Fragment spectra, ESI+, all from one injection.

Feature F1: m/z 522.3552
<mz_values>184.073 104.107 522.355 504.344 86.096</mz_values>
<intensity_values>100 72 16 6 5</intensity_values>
<ion>"C5H15NO4P+" "C5H14NO+" "precursor" "C26H51NO6P+ (H2O lost)" "C5H12N+"</ion>
Call: Level 3: LPC 18:1 | C26H52NO7P | [M+H]+. Retention time: 992 s.

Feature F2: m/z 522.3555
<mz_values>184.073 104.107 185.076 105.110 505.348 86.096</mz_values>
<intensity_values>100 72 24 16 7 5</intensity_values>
<ion>"C5H15NO4P+" "C5H14NO+" "" "" "" "C5H12N+"</ion>
Call: Lipid: LPC 18:1 (C26H52NO7P, [M+H]+). The chain is known only by its carbons and double bonds. Retention time: 993 s.

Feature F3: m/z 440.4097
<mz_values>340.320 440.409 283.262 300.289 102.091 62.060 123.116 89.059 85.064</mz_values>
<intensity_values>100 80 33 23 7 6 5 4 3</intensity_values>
<ion>"C21H42NO2+ (C6H12O lost)" "precursor" "C18H35O2+ (C9H19NO lost)" "C18H38NO2+ (C9H16O lost)" "C5H12NO+" "C2H8NO+" "C9H15+" "" ""</ion>
Call: Likely formula C27H53NO3 ([M+H]+, ion C27H54NO3+). Estimated probability 0.97. Retention time: 995 s.
Ranked candidates for C27H53NO3 [M+H]+: CCCCCCCCCCCCCCCC(=O)OCCN1C(C)(C)CC(O)CC1(C)C (in silico) 20% | something else 80%

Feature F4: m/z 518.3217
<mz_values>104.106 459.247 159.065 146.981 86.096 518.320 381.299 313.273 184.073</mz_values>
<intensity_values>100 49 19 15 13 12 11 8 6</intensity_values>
<ion>"C5H14NO+" "C21H41NaO7P+ (C3H9N lost)" "" "C2H5NaO4P+" "C5H12N+" "precursor" "" "C19H37O3+" ""</ion>
Call: LPC 16:0, C24H50NO7P, [M+Na]+ (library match). Retention time: 995 s.

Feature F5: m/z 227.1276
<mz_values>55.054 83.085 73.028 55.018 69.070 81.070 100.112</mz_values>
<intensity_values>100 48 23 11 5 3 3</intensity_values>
<ion>"C4H7+ (C8H12O4 lost)" "C6H11+ (C6H8O4 lost)" "C3H5O2+ (C9H14O2 lost)" "C3H3O+ (C9H16O3 lost)" "C5H9+ (C7H10O4 lost)" "" ""</ion>
Call: The ion is C12H19O4+. Estimated probability 1.00. Retention time: 995 s.

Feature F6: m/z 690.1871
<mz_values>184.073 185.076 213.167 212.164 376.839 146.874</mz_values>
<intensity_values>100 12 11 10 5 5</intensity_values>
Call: No annotation. Retention time: 996 s.

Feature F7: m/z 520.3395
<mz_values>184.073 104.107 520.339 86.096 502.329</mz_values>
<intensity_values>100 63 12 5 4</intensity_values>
<ion>"C5H15NO4P+" "C5H14NO+" "precursor" "C5H12N+" "C26H49NO6P+ (H2O lost)"</ion>
Call: Level 3: LPC 18:2 | C26H50NO7P | [M+H]+. Retention time: 997 s.

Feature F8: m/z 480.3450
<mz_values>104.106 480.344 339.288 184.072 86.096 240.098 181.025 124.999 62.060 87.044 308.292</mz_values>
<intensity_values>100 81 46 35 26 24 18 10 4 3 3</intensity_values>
<ion>"C5H14NO+" "precursor" "C21H39O3+ (C3H12NO3P lost)" "C5H15NO4P+" "C5H12N+" "C8H19NO5P+" "C5H10O5P+" "C2H6O4P+" "" "" ""</ion>
Call: Likely formula C24H50NO6P ([M+H]+, ion C24H51NO6P+). Class: Glycerophospholipids. Estimated probability 0.94. Retention time: 997 s.

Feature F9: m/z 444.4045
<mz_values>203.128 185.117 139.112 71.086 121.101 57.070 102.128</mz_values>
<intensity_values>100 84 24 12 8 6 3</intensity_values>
<ion>"C10H19O4+" "C10H17O3+" "C9H15O+" "C5H11+" "C9H13+" "C4H9+" ""</ion>
Call: Likely formula C26H50O4 ([M+NH4]+, ion C26H54NO4+). Estimated probability 0.96. Retention time: 998 s.
Ranked candidates for C26H50O4 [M+NH4]+: bis (2ethylhexyl) sebacate, CCCCC(CC)COC(=O)CCCCCCCCC(=O)OCC(CC)CCCC 22% | Dioctyl sebacate, CCCCCCCCOC(=O)CCCCCCCCC(=O)OCCCCCCCC 8% | something else 70%

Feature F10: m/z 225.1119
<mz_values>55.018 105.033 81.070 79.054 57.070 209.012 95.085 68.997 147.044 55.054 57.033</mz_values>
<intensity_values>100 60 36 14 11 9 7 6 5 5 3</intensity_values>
<ion>"C3H3O+ (C9H14O3 lost)" "C7H5O+ (C5H12O3 lost)" "C6H9+ (C6H8O4 lost)" "C6H7+ (C6H10O4 lost)" "C4H9+ (C8H8O4 lost)" "" "C7H11+ (C5H6O4 lost)" "C3HO2+ (C9H16O2 lost)" "C9H7O2+ (C3H10O2 lost)" "C4H7+ (C8H10O4 lost)" ""</ion>
Call: Likely formula C12H16O4 ([M+H]+, ion C12H17O4+). Estimated probability 0.92. Retention time: 998 s.
Ranked candidates for C12H16O4 [M+H]+: (2-prop-2-enoyloxycyclohexyl) prop-2-enoate, C=CC(=O)OC1CCCCC1OC(=O)C=C 8% | (4-prop-2-enoyloxycyclohexyl) prop-2-enoate, C=CC(=O)OC1CCC(OC(=O)C=C)CC1 8% | (3-prop-2-enoyloxycyclohexyl) prop-2-enoate, C=CC(=O)OC1CCCC(OC(=O)C=C)C1 3% | something else 81%

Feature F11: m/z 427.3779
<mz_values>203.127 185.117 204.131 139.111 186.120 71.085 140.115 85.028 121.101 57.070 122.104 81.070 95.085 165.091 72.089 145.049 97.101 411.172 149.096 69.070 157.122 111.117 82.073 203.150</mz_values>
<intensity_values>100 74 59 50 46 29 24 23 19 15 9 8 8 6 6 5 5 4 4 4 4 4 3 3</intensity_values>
<ion>"C10H19O4+" "C10H17O3+" "" "C9H15O+" "" "C5H11+" "" "C4H5O2+" "C9H13+" "C4H9+" "" "C6H9+" "C7H11+" "C10H13O2+" "" "C6H9O4+" "C7H13+" "" "C10H13O+" "C5H9+" "" "" "" ""</ion>
Call: Likely formula C26H50O4 ([M+H]+, ion C26H51O4+). Class: Fatty Acyls. Estimated probability 0.98. Retention time: 999 s.
Ranked candidates for C26H50O4 [M+H]+: bis (2ethylhexyl) sebacate, CCCCC(CC)COC(=O)CCCCCCCCC(=O)OCC(CC)CCCC 10% | Dioctyl sebacate, CCCCCCCCOC(=O)CCCCCCCCC(=O)OCCCCCCCC 10% | bis(6-methylheptyl) decanedioate, CC(C)CCCCCOC(=O)CCCCCCCCC(=O)OCCCCCC(C)C 3% | something else 77%

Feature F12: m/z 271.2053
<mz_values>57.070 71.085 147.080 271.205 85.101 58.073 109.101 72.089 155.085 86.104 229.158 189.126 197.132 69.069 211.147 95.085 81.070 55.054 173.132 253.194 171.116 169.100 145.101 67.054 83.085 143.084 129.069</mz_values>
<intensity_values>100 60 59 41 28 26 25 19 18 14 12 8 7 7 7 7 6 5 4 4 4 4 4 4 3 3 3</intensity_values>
<ion>"C4H9+" "C5H11+" "C10H11O+ (C9H16 lost)" "precursor" "C6H13+ (C13H14O lost)" "" "C8H13+ (C11H14O lost)" "" "C12H11+ (C7H16O lost)" "" "C16H21O+ (C3H6 lost)" "C13H17O+ (C6H10 lost)" "C15H17+ (C4H10O lost)" "C5H9+" "C16H19+ (C3H8O lost)" "C7H11+ (C12H16O lost)" "C6H9+ (C13H18O lost)" "C4H7+" "C13H17+ (C6H10O lost)" "C19H25+ (H2O lost)" "" "" "" "" "" "" ""</ion>
Call: Ion formula probably C19H27O+. Estimated probability 0.70. Retention time: 999 s.

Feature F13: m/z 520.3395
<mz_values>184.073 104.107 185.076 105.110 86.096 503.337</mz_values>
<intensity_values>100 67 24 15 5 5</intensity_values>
<ion>"C5H15NO4P+" "C5H14NO+" "" "" "C5H12N+" ""</ion>
Call: LPC 18:2, C26H50NO7P, [M+H]+; lysophosphatidylcholine by its class-specific fragments. Retention time: 999 s.

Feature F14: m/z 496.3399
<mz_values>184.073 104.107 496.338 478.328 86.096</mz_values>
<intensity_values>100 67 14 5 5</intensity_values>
<ion>"C5H15NO4P+" "C5H14NO+" "precursor" "C24H49NO6P+ (H2O lost)" "C5H12N+"</ion>
Call: lysophosphatidylcholine; LPC 16:0; C24H50NO7P; [M+H]+. Retention time: 999 s.

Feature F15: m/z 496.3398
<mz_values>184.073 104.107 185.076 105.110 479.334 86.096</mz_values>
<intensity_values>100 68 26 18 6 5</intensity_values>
<ion>"C5H15NO4P+" "C5H14NO+" "" "" "" "C5H12N+"</ion>
Call: lysophosphatidylcholine; LPC 16:0; C24H50NO7P; [M+H]+. Retention time: 1001 s.

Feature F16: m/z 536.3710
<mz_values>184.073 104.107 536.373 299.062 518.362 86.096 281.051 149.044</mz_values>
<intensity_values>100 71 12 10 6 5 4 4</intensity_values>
<ion>"C5H15NO4P+" "C5H14NO+" "precursor" "" "" "C5H12N+" "" ""</ion>
Call: lysophosphatidylcholine; LPC 19:1; C27H54NO7P; [M+H]+. Retention time: 1001 s.

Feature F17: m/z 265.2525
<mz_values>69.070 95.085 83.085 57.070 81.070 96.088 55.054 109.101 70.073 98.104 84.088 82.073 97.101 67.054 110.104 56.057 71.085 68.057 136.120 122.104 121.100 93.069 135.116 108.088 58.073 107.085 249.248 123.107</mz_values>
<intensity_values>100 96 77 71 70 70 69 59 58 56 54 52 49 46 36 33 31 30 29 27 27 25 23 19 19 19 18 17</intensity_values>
<ion>"C5H9+ (C13H24O lost)" "C7H11+ (C11H22O lost)" "C6H11+ (C12H22O lost)" "C4H9+" "C6H9+ (C12H24O lost)" "" "C4H7+" "C8H13+ (C10H20O lost)" "" "" "" "" "C7H13+ (C11H20O lost)" "C5H7+ (C13H26O lost)" "" "" "C5H11+ (C13H22O lost)" "" "" "" "C9H13+ (C9H20O lost)" "C7H9+ (C11H24O lost)" "C10H15+ (C8H18O lost)" "" "" "C8H11+ (C10H22O lost)" "" ""</ion>
Call: The ion is C18H33O+. Estimated probability 1.00. Retention time: 1002 s.

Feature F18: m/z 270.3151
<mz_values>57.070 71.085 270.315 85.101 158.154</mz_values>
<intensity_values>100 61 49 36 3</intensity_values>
<ion>"C4H9+" "C5H11+ (C13H29N lost)" "precursor" "C6H13+ (C12H27N lost)" ""</ion>
Call: The ion is C18H40N+. Class: Organonitrogen compounds. Estimated probability 1.00. Retention time: 1003 s.

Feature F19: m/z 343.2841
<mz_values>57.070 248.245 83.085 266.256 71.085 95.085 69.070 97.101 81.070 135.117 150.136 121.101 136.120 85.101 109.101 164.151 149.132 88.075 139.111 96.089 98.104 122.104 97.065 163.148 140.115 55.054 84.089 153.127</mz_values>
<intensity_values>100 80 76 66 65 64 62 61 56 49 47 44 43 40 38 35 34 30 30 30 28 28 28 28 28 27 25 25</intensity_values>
<ion>"C4H9+" "" "C6H11+" "" "C5H11+" "C7H11+" "C5H9+" "C7H13+" "C6H9+" "C10H15+" "" "C9H13+" "" "C6H13+" "C8H13+" "" "C11H17+ (C9H22O4 lost)" "" "C9H15O+" "" "" "" "C6H9O+" "C12H19+ (C8H20O4 lost)" "" "C4H7+" "" "C10H17O+ (C10H22O3 lost)"</ion>
Call: Likely formula C20H38O4 ([M+H]+, ion C20H39O4+). Estimated probability 0.93. Retention time: 1003 s.

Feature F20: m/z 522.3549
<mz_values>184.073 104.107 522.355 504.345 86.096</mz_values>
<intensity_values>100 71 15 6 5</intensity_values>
<ion>"C5H15NO4P+" "C5H14NO+" "precursor" "C26H51NO6P+ (H2O lost)" "C5H12N+"</ion>
Call: lysophosphatidylcholine; LPC 18:1; C26H52NO7P; [M+H]+. Retention time: 1004 s.

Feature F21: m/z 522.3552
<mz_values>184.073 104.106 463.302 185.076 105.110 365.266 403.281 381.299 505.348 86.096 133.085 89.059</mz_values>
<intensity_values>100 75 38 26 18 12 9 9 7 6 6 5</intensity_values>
<ion>"C5H15NO4P+" "C5H14NO+" "" "" "" "" "" "C23H41O4+ (C3H12NO3P lost)" "" "C5H12N+" "" ""</ion>
Call: lysophosphatidylcholine; LPC 18:1; C26H52NO7P; [M+H]+. Retention time: 1005 s.

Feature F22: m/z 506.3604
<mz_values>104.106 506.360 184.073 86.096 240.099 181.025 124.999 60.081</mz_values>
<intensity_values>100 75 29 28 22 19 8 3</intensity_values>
<ion>"C5H14NO+" "precursor" "C5H15NO4P+" "C5H12N+" "C8H19NO5P+" "C5H10O5P+" "C2H6O4P+" ""</ion>
Call: Lipid LPC O-18:2 (C26H52NO6P, [M+H]+); chains and positions are not fixed. Estimated probability 0.92. Retention time: 1006 s.

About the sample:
Source: Homo sapiens
Acquired on: Orbitrap Eclipse
Material: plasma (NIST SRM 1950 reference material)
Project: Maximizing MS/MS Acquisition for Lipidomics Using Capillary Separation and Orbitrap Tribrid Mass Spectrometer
